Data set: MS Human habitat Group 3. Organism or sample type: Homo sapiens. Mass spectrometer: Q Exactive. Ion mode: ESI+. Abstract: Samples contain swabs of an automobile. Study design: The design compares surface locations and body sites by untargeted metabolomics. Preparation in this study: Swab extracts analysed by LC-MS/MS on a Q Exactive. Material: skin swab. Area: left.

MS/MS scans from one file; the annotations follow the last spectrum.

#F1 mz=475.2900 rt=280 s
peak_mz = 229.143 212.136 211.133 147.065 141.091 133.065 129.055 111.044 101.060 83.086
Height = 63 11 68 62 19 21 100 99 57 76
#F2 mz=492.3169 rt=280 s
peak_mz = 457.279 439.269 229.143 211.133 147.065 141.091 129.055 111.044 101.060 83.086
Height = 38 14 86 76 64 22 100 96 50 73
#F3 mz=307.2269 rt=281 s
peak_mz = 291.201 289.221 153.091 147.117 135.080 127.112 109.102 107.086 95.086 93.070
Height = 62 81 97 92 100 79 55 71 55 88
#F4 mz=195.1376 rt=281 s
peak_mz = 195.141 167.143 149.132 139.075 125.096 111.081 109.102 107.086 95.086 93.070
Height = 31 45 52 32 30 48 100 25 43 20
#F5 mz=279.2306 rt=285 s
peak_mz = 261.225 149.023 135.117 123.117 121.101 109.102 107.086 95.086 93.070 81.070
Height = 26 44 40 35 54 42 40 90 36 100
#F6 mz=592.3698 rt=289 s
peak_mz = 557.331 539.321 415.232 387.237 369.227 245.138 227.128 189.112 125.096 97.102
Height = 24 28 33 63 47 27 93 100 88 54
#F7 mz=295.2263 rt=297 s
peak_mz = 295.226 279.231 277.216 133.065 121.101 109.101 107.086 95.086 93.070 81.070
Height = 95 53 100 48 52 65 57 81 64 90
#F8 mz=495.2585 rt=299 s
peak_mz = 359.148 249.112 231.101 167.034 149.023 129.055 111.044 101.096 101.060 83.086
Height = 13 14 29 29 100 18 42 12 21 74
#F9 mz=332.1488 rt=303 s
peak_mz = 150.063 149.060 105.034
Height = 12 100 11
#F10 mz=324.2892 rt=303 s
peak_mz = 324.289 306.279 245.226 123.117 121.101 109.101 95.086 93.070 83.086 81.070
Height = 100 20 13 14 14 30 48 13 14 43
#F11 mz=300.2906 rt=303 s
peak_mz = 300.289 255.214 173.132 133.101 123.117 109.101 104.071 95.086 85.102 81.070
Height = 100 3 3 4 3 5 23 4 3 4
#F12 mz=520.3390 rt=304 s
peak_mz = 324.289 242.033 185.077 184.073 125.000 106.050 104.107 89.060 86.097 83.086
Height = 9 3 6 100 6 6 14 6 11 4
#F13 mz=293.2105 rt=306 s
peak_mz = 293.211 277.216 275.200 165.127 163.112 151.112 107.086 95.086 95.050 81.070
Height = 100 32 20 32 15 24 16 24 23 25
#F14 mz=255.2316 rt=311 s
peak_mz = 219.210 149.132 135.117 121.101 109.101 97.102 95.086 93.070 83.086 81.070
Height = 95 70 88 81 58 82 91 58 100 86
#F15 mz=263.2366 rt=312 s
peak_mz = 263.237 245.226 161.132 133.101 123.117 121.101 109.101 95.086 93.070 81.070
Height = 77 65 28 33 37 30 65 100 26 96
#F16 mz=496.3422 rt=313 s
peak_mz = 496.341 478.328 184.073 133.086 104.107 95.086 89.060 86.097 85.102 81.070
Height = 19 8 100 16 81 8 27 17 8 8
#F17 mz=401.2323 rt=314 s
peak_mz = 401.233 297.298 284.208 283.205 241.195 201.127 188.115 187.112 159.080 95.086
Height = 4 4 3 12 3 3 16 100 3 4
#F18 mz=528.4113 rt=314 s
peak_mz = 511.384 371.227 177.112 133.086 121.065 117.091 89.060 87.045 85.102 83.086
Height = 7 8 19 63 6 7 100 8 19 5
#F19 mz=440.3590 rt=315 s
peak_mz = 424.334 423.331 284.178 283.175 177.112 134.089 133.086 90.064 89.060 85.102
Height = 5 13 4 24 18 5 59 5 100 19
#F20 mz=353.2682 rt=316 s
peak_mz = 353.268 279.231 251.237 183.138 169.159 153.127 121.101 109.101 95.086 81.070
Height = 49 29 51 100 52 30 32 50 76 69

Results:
F1 (475.2900): Ion C24H43O9+, likely [M+H]+ of C24H42O9; structure open. (p = 0.94).
Possible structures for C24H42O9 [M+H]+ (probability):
- O=C(O)CCCCC(=O)OCCCCCCOC(=O)CCCCC(=O)OCCCCCCO (in silico), p=0.12
- other, p=0.88
Annotated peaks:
- 83.086 = C6H11+
- 101.060 = C5H9O2+
- 111.044 = C6H7O2+
- 129.055 = C6H9O3+
- 133.065 = C9H9O+
- 141.091 = C8H13O2+
- 147.065 = C6H11O4+
- 211.133 = C12H19O3+
- 229.143 = C12H21O4+
F2 (492.3169): Ion C24H46NO9+, likely [M+NH4]+ of C24H42O9; structure open. (p = 0.98).
Possible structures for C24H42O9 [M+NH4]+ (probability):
- O=C(O)CCCCC(=O)OCCCCCCOC(=O)CCCCC(=O)OCCCCCCO (in silico), p=0.15
- other, p=0.85
Annotated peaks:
- 83.086 = C6H11+
- 101.060 = C5H9O2+
- 111.044 = C6H7O2+
- 129.055 = C6H9O3+
- 141.091 = C8H13O2+
- 147.065 = C6H11O4+
- 211.133 = C12H19O3+
- 229.143 = C12H21O4+
- 439.269 = C24H39O7+ (2 H2O + NH3 lost)
- 457.279 = C24H41O8+ (H2O + NH3 lost)
F3 (307.2269): Ion C19H31O3+, likely [M+H]+ of C19H30O3; structure open. (p = 0.79).
Annotated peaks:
- 93.070 = C7H9+
- 95.086 = C7H11+
- 107.086 = C8H11+
- 109.102 = C8H13+ (C11H18O3 lost)
- 127.112 = C8H15O+ (C11H16O2 lost)
- 135.080 = C9H11O+ (C10H20O2 lost)
- 147.117 = C11H15+ (C8H16O3 lost)
- 153.091 = C9H13O2+ (C10H18O lost)
F4 (195.1376): Ion C12H19O2+, likely [M+H]+ of C12H18O2; structure open.
Annotated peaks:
- 93.070 = C7H9+ (C5H10O2 lost)
- 95.086 = C7H11+ (C5H8O2 lost)
- 107.086 = C8H11+ (C4H8O2 lost)
- 109.102 = C8H13+ (C4H6O2 lost)
- 111.081 = C7H11O+ (C5H8O lost)
- 125.096 = C8H13O+ (C4H6O lost)
- 139.075 = C8H11O2+ (C4H8 lost)
- 149.132 = C11H17+ (CH2O2 lost)
- 167.143 = C11H19O+ (CO lost)
F5 (279.2306): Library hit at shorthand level: FA 18:3 | C18H30O2 | [M+H]+.
Annotated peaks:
- 81.070 = C6H9+ (C12H22O2 lost)
- 93.070 = C7H9+ (C11H22O2 lost)
- 95.086 = C7H11+ (C11H20O2 lost)
- 107.086 = C8H11+ (C10H20O2 lost)
- 109.102 = C8H13+ (C10H18O2 lost)
- 121.101 = C9H13+ (C9H18O2 lost)
- 123.117 = C9H15+ (C9H16O2 lost)
- 135.117 = C10H15+ (C8H16O2 lost)
F6 (592.3698): Ion C29H54NO11+, likely [M+NH4]+ of C29H50O11; structure open. (p = 0.99).
Annotated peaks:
- 97.102 = C7H13+
- 125.096 = C8H13O+
- 189.112 = C9H17O4+
- 227.128 = C12H19O4+
- 245.138 = C12H21O5+
- 369.227 = C20H33O6+
- 387.237 = C20H35O7+
- 415.232 = C21H35O8+ (C8H19NO3 lost)
- 539.321 = C29H47O9+ (2 H2O + NH3 lost)
- 557.331 = C29H49O10+ (H2O + NH3 lost)
F7 (295.2263): The ion is C18H31O3+.
Annotated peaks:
- 81.070 = C6H9+
- 93.070 = C7H9+
- 95.086 = C7H11+
- 107.086 = C8H11+ (C10H20O3 lost)
- 109.101 = C8H13+ (C10H18O3 lost)
- 121.101 = C9H13+ (C9H18O3 lost)
- 133.065 = C9H9O+ (C9H22O2 lost)
- 277.216 = C18H29O2+ (H2O lost)
- 295.226 = C18H31O3+ precursor
F8 (495.2585): The ion is C26H39O9+. (p = 0.96).
Annotated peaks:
- 83.086 = C6H11+
- 101.060 = C5H9O2+
- 101.096 = C6H13O+
- 111.044 = C6H7O2+
- 129.055 = C6H9O3+
- 149.023 = C8H5O3+
- 167.034 = C8H7O4+
- 231.101 = C14H15O3+
- 249.112 = C14H17O4+
F9 (332.1488): [M+NH4]+ of C18H18O5: Diethylene glycol dibenzoate, O=C(OCCOCCOC(=O)c1ccccc1)c1ccccc1.
Possible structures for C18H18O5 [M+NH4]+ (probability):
- Diethylene glycol dibenzoate, O=C(OCCOCCOC(=O)c1ccccc1)c1ccccc1, p=0.97
- other, p=0.03
Annotated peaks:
- 105.034 = C7H5O+ benzoyl
- 149.060 = C9H9O2+ (piece *CCOC(=O)c1ccccc1)
F10 (324.2892): The ion is C20H38NO2+.
Annotated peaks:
- 81.070 = C6H9+
- 83.086 = C6H11+
- 93.070 = C7H9+
- 95.086 = C7H11+
- 109.101 = C8H13+
- 121.101 = C9H13+
- 123.117 = C9H15+
- 245.226 = C18H29+ (C2H9NO2 lost)
- 306.279 = C20H36NO+ (H2O lost)
- 324.289 = C20H38NO2+ precursor
F11 (300.2906): The ion is C18H38NO2+.
Annotated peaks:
- 81.070 = C6H9+
- 85.102 = C6H13+
- 95.086 = C7H11+
- 104.071 = C4H10NO2+ (C14H28 lost)
- 109.101 = C8H13+ (C10H25NO2 lost)
- 123.117 = C9H15+ (C9H23NO2 lost)
- 300.289 = C18H38NO2+ precursor
F12 (520.3390): [M+H]+ of LPC 18:2, C26H50NO7P (rule-based lipid annotation).
Annotated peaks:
- 86.097 = C5H12N+
- 104.107 = C5H14NO+
- 106.050 = C3H8NO3+
- 125.000 = C2H6O4P+
- 184.073 = C5H15NO4P+
- 324.289 = C20H38NO2+ (C6H13O5P lost)
F13 (293.2105): The ion is C18H29O3+. Likely class: Fatty Acyls. (p = 1.00).
Annotated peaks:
- 81.070 = C6H9+
- 95.050 = C6H7O+ (C12H22O2 lost)
- 95.086 = C7H11+ (C11H18O3 lost)
- 107.086 = C8H11+ (C10H18O3 lost)
- 151.112 = C10H15O+ (C8H14O2 lost)
- 163.112 = C11H15O+ (C7H14O2 lost)
- 165.127 = C11H17O+ (C7H12O2 lost)
- 275.200 = C18H27O2+ (H2O lost)
- 293.211 = C18H29O3+ precursor
F14 (255.2316): The ion is C16H31O2+. Likely class: Fatty Acyls. (p = 1.00).
Annotated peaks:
- 81.070 = C6H9+ (C10H22O2 lost)
- 83.086 = C6H11+ (C10H20O2 lost)
- 93.070 = C7H9+ (C9H22O2 lost)
- 95.086 = C7H11+ (C9H20O2 lost)
- 97.102 = C7H13+ (C9H18O2 lost)
- 109.101 = C8H13+ (C8H18O2 lost)
- 121.101 = C9H13+ (C7H18O2 lost)
- 135.117 = C10H15+ (C6H16O2 lost)
- 219.210 = C16H27+ (2 H2O lost)
F15 (263.2366): The ion is C18H31O+.
Annotated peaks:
- 81.070 = C6H9+ (C12H22O lost)
- 93.070 = C7H9+ (C11H22O lost)
- 95.086 = C7H11+ (C11H20O lost)
- 109.101 = C8H13+ (C10H18O lost)
- 121.101 = C9H13+ (C9H18O lost)
- 123.117 = C9H15+ (C9H16O lost)
- 161.132 = C12H17+ (C6H14O lost)
- 245.226 = C18H29+ (H2O lost)
- 263.237 = C18H31O+ precursor
F16 (496.3422): lysophosphatidylcholine; LPC 16:0; C24H50NO7P; [M+H]+.
Annotated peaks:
- 81.070 = C6H9+
- 85.102 = C6H13+
- 86.097 = C5H12N+
- 95.086 = C7H11+
- 104.107 = C5H14NO+
- 184.073 = C5H15NO4P+
- 496.341 = C24H51NO7P+ precursor
F17 (401.2323): Ion C24H33O5+, likely [M+H]+ of C24H32O5; structure open. Likely class: Prenol lipids. (p = 0.97).
Possible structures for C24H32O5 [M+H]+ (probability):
- Abiesadine q, CC(C)c1ccc2c(c1)C(=O)CC1C(C)(COC(=O)CCC(=O)O)CCCC21C, p=0.44
- COC(=O)CC(=O)OCC1(C)CCCC2(C)c3ccc(C(C)C)cc3C(=O)CC12 (in silico), p=0.04
- other, p=0.52
Annotated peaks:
- 187.112 = C13H15O+
- 283.205 = C20H27O+ (C4H6O4 lost)
- 401.233 = C24H33O5+ precursor
F18 (528.4113): Ion C26H58NO9+, likely [M+NH4]+ of C26H54O9; structure open.
Possible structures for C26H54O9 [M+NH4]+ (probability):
- CCCCCCCCCCOCCOCCOCCOCCOCCOCCOCCOCCO, p=0.46
- CC(C)CCCCCCCOCCOCCOCCOCCOCCOCCOCCOCCO, p=0.05
- other, p=0.49
Annotated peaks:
- 83.086 = C6H11+
- 85.102 = C6H13+
- 87.045 = C4H7O2+
- 89.060 = C4H9O2+
- 117.091 = C6H13O2+
- 121.065 = C8H9O+
- 177.112 = C8H17O4+
- 371.227 = C16H35O9+ (C10H23N lost)
- 511.384 = C26H55O9+ (NH3 lost)
F19 (440.3590): Ion C22H50NO7+, likely [M+NH4]+ of C22H46O7; structure open. Likely class: Organooxygen compounds. (p = 0.99).
Possible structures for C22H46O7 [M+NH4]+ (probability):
- CCCCCCCCCCOCCOCCOCCOCCOCCOCCO, p=0.45
- CC(C)CCCCCCCOCCOCCOCCOCCOCCOCCO, p=0.06
- other, p=0.49
Annotated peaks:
- 85.102 = C6H13+
- 89.060 = C4H9O2+
- 177.112 = C8H17O4+
- 283.175 = C12H27O7+ (C10H23N lost)
- 423.331 = C22H47O7+ (NH3 lost)
F20 (353.2682): The ion is C21H37O4+.
Annotated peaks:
- 81.070 = C6H9+
- 95.086 = C7H11+
- 109.101 = C8H13+
- 121.101 = C9H13+
- 153.127 = C10H17O+
- 169.159 = C11H21O+ (C10H16O3 lost)
- 183.138 = C11H19O2+ (C10H18O2 lost)
- 251.237 = C17H31O+ (C4H6O3 lost)
- 279.231 = C18H31O2+ (C3H6O2 lost)
- 353.268 = C21H37O4+ precursor
